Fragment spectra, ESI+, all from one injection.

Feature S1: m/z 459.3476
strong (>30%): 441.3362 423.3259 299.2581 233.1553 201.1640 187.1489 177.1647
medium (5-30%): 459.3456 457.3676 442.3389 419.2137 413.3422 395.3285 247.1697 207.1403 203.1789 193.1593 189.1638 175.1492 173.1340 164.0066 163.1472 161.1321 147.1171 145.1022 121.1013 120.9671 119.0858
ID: Ion formula C29H47O4+; adduct and structure open. Class: Prenol lipids. Confidence 1.00. RT = 6.7 min.
Peaks:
- 119.0858 C9H11+
- 121.1013 C9H13+
- 145.1022 C11H13+
- 147.1171 C11H15+
- 161.1321 C12H17+
- 163.1472 C12H19+
- 173.1340 C13H17+
- 175.1492 C13H19+
- 177.1647 C13H21+
- 187.1489 C14H19+
- 189.1638 C14H21+
- 193.1593 C13H21O+
- 201.1640 C15H21+
- 203.1789 C15H23+
- 233.1553 C15H21O2+
- 247.1697 C16H23O2+
- 299.2581 C18H35O3+
- 395.3285 C28H43O+ (loss of CH2O2 + H2O)
- 413.3422 C28H45O2+ (loss of CH2O2)
- 423.3259 C29H43O2+ (loss of 2 H2O)
- 441.3362 C29H45O3+ (loss of H2O)
- 459.3456 C29H47O4+ precursor

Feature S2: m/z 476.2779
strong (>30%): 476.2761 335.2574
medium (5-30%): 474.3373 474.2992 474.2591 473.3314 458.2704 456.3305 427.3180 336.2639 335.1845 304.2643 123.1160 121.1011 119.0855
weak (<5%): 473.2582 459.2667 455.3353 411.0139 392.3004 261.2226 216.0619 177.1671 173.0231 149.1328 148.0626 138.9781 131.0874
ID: Level 3: LPE 18:3 | C23H42NO7P | [M+H]+. RT = 6.7 min.
Peaks:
- 119.0855 C9H11+
- 121.1011 C9H13+
- 123.1160 C9H15+
- 261.2226 C18H29O+
- 304.2643 C20H34NO+
- 335.2574 C21H35O3+
- 336.2639 C21H36O3+•
- 458.2704 C23H41NO6P+ (loss of H2O)
- 476.2761 C23H43NO7P+ precursor

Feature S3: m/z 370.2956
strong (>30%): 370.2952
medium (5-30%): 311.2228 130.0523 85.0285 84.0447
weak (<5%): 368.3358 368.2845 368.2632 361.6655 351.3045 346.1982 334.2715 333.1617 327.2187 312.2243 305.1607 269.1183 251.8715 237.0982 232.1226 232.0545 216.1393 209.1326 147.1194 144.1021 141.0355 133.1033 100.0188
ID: Fragments are those of a acylcarnitine. Mass fits CAR 14:1, C21H39NO4, as [M+H]+. RT = 6.6 min.
Peaks:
- 84.0447 C4H6NO+
- 85.0285 C4H5O2+
- 144.1021 C7H14NO2+
- 311.2228 C18H31O4+ (loss of C3H9N)
- 370.2952 C21H40NO4+ precursor

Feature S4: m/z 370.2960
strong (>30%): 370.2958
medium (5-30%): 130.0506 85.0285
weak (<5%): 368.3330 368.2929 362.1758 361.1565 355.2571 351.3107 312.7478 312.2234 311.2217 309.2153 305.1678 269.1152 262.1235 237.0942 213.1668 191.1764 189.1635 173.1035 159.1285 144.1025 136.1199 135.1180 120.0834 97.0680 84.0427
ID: [M+H]+ of CAR 14:1, C21H39NO4 (rule-based lipid annotation). RT = 6.6 min.
Peaks:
- 85.0285 C4H5O2+
- 130.0506 C5H8NO3+
- 135.1180 C10H15+
- 144.1025 C7H14NO2+
- 189.1635 C14H21+
- 311.2217 C18H31O4+ (loss of C3H9N)
- 370.2958 C21H40NO4+ precursor

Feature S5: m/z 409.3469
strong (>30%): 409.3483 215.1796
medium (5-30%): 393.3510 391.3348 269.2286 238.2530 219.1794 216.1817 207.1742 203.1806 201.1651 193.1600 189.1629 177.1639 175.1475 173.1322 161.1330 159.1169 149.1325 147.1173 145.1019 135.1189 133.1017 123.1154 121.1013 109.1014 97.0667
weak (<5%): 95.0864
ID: Tentative composition C29H45O+. Confidence 0.81. RT = 6.9 min.
Peaks:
- 95.0864 C7H11+
- 109.1014 C8H13+
- 121.1013 C9H13+
- 133.1017 C10H13+
- 145.1019 C11H13+
- 147.1173 C11H15+
- 149.1325 C11H17+
- 159.1169 C12H15+
- 161.1330 C12H17+
- 173.1322 C13H17+
- 175.1475 C13H19+
- 177.1639 C13H21+
- 189.1629 C14H21+
- 193.1600 C13H21O+
- 201.1651 C15H21+
- 203.1806 C15H23+
- 207.1742 C14H23O+
- 215.1796 C16H23+
- 269.2286 C20H29+
- 391.3348 C29H43+ (loss of H2O)
- 409.3483 C29H45O+ precursor

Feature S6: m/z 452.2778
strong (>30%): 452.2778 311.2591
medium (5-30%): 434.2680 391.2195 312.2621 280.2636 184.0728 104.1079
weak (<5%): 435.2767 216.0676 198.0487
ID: Ion formula C21H43NO7P+; adduct and structure open. Class: Glycerophospholipids. Confidence 1.00. RT = 6.8 min.
Peaks:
- 104.1079 C5H14NO+
- 184.0728 C5H15NO4P+
- 280.2636 C18H34NO+
- 311.2591 C19H35O3+
- 434.2680 C21H41NO6P+ (loss of H2O)
- 452.2778 C21H43NO7P+ precursor

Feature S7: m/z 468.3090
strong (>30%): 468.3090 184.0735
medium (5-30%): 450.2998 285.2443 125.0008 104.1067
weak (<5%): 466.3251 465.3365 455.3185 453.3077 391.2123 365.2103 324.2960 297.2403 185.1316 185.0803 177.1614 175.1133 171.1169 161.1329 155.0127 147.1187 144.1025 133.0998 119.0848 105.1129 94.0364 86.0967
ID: [M+H]+ of LPC 14:0, C22H46NO7P (rule-based lipid annotation). RT = 6.7 min.
Peaks:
- 86.0967 C5H12N+
- 104.1067 C5H14NO+
- 125.0008 C2H6O4P+
- 144.1025 C7H14NO2+
- 161.1329 C12H17+
- 184.0735 C5H15NO4P+
- 285.2443 C17H33O3+
- 450.2998 C22H45NO6P+ (loss of H2O)
- 468.3090 C22H47NO7P+ precursor

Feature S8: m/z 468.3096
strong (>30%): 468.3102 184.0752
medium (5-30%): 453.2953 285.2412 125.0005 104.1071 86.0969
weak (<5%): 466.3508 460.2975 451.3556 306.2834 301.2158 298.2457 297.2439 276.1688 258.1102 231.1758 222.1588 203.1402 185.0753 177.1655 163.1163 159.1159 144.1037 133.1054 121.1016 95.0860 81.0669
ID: lysophosphatidylcholine; LPC 14:0; C22H46NO7P; [M+H]+. RT = 6.7 min.
Peaks:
- 86.0969 C5H12N+
- 104.1071 C5H14NO+
- 125.0005 C2H6O4P+
- 159.1159 C12H15+
- 184.0752 C12H10NO+
- 285.2412 C17H33O3+
- 297.2439 C18H33O3+
- 468.3102 C22H47NO7P+ precursor

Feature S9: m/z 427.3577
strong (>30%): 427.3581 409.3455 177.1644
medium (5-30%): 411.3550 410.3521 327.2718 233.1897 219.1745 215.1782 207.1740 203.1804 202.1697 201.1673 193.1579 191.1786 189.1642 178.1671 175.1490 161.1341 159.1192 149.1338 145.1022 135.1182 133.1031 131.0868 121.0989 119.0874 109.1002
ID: Ion formula C29H47O2+; adduct and structure open. Confidence 1.00. RT = 6.8 min.
Peaks:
- 109.1002 C8H13+
- 131.0868 C10H11+
- 135.1182 C10H15+
- 145.1022 C11H13+
- 149.1338 C11H17+
- 175.1490 C13H19+
- 177.1644 C13H21+
- 189.1642 C14H21+
- 191.1786 C14H23+
- 193.1579 C13H21O+
- 203.1804 C15H23+
- 207.1740 C14H23O+
- 215.1782 C16H23+
- 219.1745 C15H23O+
- 233.1897 C16H25O+
- 409.3455 C29H45O+ (loss of H2O)
- 410.3521 C29H46O+•
- 427.3581 C29H47O2+ precursor

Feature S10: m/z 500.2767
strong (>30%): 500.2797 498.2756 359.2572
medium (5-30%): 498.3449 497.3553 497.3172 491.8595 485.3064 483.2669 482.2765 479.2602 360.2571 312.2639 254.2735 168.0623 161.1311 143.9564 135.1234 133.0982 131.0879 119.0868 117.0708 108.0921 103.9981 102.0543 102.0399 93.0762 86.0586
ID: [M+H]+ of LPE 20:5, C25H42NO7P (rule-based lipid annotation). RT = 6.8 min.
Peaks:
- 102.0543 C4H8NO2+
- 103.9981 C2H2NO4+
- 117.0708 C9H9+
- 119.0868 C9H11+
- 359.2572 C23H35O3+
- 500.2797 C25H43NO7P+ precursor

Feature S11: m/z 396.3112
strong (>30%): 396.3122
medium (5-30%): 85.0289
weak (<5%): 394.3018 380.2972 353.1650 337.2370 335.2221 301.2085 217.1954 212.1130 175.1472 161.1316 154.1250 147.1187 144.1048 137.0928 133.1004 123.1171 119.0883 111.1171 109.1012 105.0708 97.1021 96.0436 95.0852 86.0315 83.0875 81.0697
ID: Ion formula C23H42NO4+; adduct and structure open. Class: Fatty Acyls. Confidence 1.00. RT = 6.8 min.
Peaks:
- 81.0697 C6H9+
- 85.0289 C4H5O2+
- 96.0436 C5H6NO+
- 97.1021 C7H13+
- 105.0708 C8H9+
- 109.1012 C8H13+
- 111.1171 C8H15+
- 123.1171 C9H15+
- 161.1316 C12H17+
- 175.1472 C13H19+
- 217.1954 C16H25+
- 337.2370 C20H33O4+ (loss of C3H9N)
- 396.3122 C23H42NO4+ precursor

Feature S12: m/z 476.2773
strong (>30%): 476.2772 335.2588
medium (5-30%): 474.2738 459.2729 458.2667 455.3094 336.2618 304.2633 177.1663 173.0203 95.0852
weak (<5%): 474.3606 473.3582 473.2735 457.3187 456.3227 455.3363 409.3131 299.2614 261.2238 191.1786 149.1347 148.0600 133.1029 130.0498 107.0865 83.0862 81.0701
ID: Lipid: LPE 18:3 (C23H42NO7P, [M+H]+). RT = 6.7 min.
Peaks:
- 81.0701 C6H9+
- 95.0852 C7H11+
- 130.0498 C5H8NO3+
- 148.0600 C5H10NO4+
- 173.0203 C3H10O6P+
- 191.1786 C14H23+
- 304.2633 C20H34NO+
- 335.2588 C21H35O3+
- 458.2667 C23H41NO6P+ (loss of H2O)
- 476.2772 C23H43NO7P+ precursor

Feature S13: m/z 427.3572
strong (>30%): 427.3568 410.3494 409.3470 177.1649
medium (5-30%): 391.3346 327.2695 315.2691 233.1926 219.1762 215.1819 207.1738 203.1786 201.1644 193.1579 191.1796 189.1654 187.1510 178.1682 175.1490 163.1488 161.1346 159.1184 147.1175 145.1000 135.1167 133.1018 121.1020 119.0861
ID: Ion formula C29H47O2+; adduct and structure open. Confidence 1.00. RT = 6.9 min.
Peaks:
- 119.0861 C9H11+
- 121.1020 C9H13+
- 133.1018 C10H13+
- 135.1167 C10H15+
- 147.1175 C11H15+
- 163.1488 C12H19+
- 175.1490 C13H19+
- 177.1649 C13H21+
- 189.1654 C14H21+
- 191.1796 C14H23+
- 193.1579 C13H21O+
- 201.1644 C15H21+
- 203.1786 C15H23+
- 207.1738 C14H23O+
- 219.1762 C15H23O+
- 315.2691 C22H35O+
- 327.2695 C23H35O+
- 391.3346 C29H43+ (loss of 2 H2O)
- 409.3470 C29H45O+ (loss of H2O)
- 427.3568 C29H47O2+ precursor

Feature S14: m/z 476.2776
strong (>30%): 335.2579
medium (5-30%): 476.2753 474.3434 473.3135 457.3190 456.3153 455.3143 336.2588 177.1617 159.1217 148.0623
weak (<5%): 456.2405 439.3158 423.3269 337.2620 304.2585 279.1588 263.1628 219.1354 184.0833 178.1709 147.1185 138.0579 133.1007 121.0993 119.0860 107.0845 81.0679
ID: lysophosphatidylethanolamine; LPE 18:3; C23H42NO7P; [M+H]+. RT = 6.7 min.
Peaks:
- 119.0860 C9H11+
- 279.1588 C16H23O4+
- 335.2579 C21H35O3+
- 476.2753 C23H43NO7P+ precursor

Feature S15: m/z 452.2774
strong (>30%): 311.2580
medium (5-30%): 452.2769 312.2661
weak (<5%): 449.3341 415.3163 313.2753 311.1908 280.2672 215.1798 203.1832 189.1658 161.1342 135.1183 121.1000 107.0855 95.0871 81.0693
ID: Fragments are those of a lysophosphatidylethanolamine. Mass fits LPE 16:1, C21H42NO7P, as [M+H]+. RT = 6.7 min.
Peaks:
- 311.2580 C19H35O3+
- 452.2769 C21H43NO7P+ precursor

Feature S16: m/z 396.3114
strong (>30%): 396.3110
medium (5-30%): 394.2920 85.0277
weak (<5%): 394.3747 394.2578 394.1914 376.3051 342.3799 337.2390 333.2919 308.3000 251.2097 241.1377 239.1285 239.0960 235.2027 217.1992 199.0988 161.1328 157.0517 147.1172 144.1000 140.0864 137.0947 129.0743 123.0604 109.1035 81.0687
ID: Ion formula C23H42NO4+; adduct and structure open. Class: Fatty Acyls. Confidence 0.92. RT = 6.8 min.
Peaks:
- 85.0277 C4H5O2+
- 147.1172 C11H15+
- 161.1328 C12H17+
- 239.1285 C13H19O4+
- 337.2390 C20H33O4+ (loss of C3H9N)
- 396.3110 C23H42NO4+ precursor

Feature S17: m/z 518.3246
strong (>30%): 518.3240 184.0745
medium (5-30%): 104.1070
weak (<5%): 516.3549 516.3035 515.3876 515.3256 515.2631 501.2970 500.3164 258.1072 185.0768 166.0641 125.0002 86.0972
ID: Level 3: LPC 18:3 | C26H48NO7P | [M+H]+. RT = 6.8 min.
Peaks:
- 86.0972 C5H12N+
- 104.1070 C5H14NO+
- 125.0002 C2H6O4P+
- 184.0745 C5H15NO4P+
- 500.3164 C26H47NO6P+ (loss of H2O)
- 518.3240 C26H49NO7P+ precursor

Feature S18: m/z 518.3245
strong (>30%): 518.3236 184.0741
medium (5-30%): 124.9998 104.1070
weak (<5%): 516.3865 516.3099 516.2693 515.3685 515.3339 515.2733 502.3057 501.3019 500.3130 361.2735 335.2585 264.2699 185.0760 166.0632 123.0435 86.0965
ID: [M+H]+ of LPC 18:3, C26H48NO7P (rule-based lipid annotation). RT = 6.8 min.
Peaks:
- 104.1070 C5H14NO+
- 123.0435 C7H7O2+
- 124.9998 C2H6O4P+
- 184.0741 C5H15NO4P+
- 500.3130 C26H47NO6P+ (loss of H2O)
- 518.3236 C26H49NO7P+ precursor

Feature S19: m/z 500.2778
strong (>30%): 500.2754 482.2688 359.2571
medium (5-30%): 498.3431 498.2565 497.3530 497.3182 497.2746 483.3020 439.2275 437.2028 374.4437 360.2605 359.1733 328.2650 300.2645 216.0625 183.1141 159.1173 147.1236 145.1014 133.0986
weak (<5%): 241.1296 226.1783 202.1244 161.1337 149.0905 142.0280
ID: Level 3: LPE 20:5 | C25H42NO7P | [M+H]+. RT = 6.8 min.
Peaks:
- 145.1014 C11H13+
- 159.1173 C12H15+
- 161.1337 C12H17+
- 183.1141 C7H20O3P+
- 202.1244 C13H16NO+
- 216.0625 C5H15NO6P+
- 328.2650 C22H34NO+
- 359.2571 C23H35O3+
- 439.2275 C23H36O6P+ (loss of C2H7NO)
- 482.2688 C25H41NO6P+ (loss of H2O)
- 500.2754 C25H43NO7P+ precursor

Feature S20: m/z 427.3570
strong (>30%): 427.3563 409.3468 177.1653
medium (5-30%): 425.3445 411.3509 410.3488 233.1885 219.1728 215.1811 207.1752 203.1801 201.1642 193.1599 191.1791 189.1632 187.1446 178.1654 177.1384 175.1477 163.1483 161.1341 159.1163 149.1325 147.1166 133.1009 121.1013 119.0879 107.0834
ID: Ion formula C29H47O2+; adduct and structure open. Confidence 1.00. RT = 6.9 min.
Peaks:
- 121.1013 C9H13+
- 133.1009 C10H13+
- 147.1166 C11H15+
- 149.1325 C11H17+
- 159.1163 C12H15+
- 163.1483 C12H19+
- 175.1477 C13H19+
- 177.1653 C13H21+
- 189.1632 C14H21+
- 191.1791 C14H23+
- 193.1599 C13H21O+
- 201.1642 C15H21+
- 203.1801 C15H23+
- 207.1752 C14H23O+
- 215.1811 C16H23+
- 233.1885 C16H25O+
- 409.3468 C29H45O+ (loss of H2O)
- 427.3563 C29H47O2+ precursor

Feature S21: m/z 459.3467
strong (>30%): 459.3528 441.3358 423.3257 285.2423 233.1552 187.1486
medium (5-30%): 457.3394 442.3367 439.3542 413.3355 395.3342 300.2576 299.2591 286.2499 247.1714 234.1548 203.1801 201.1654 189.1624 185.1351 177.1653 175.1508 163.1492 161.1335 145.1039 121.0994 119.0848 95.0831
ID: Ion formula C29H47O4+; adduct and structure open. Confidence 1.00. RT = 6.8 min.
Peaks:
- 119.0848 C9H11+
- 161.1335 C12H17+
- 163.1492 C12H19+
- 177.1653 C13H21+
- 187.1486 C14H19+
- 201.1654 C15H21+
- 203.1801 C15H23+
- 233.1552 C15H21O2+
- 247.1714 C16H23O2+
- 285.2423 C17H33O3+
- 299.2591 C18H35O3+
- 395.3342 C28H43O+ (loss of CH2O2 + H2O)
- 423.3257 C29H43O2+ (loss of 2 H2O)
- 441.3358 C29H45O3+ (loss of H2O)
- 459.3528 C29H47O4+ precursor

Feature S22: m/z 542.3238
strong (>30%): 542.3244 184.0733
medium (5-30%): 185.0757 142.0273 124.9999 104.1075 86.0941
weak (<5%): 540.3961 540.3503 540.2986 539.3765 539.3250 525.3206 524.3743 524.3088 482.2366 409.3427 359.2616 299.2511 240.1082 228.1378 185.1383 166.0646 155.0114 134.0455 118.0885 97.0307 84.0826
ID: [M+H]+ of LPC 20:5, C28H48NO7P (rule-based lipid annotation). RT = 6.8 min.
Peaks:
- 104.1075 C5H14NO+
- 124.9999 C2H6O4P+
- 142.0273 C2H9NO4P+
- 184.0733 C5H15NO4P+
- 542.3244 C28H49NO7P+ precursor

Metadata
Species: Mus musculus
Mass spectrometer: maXis
Preparation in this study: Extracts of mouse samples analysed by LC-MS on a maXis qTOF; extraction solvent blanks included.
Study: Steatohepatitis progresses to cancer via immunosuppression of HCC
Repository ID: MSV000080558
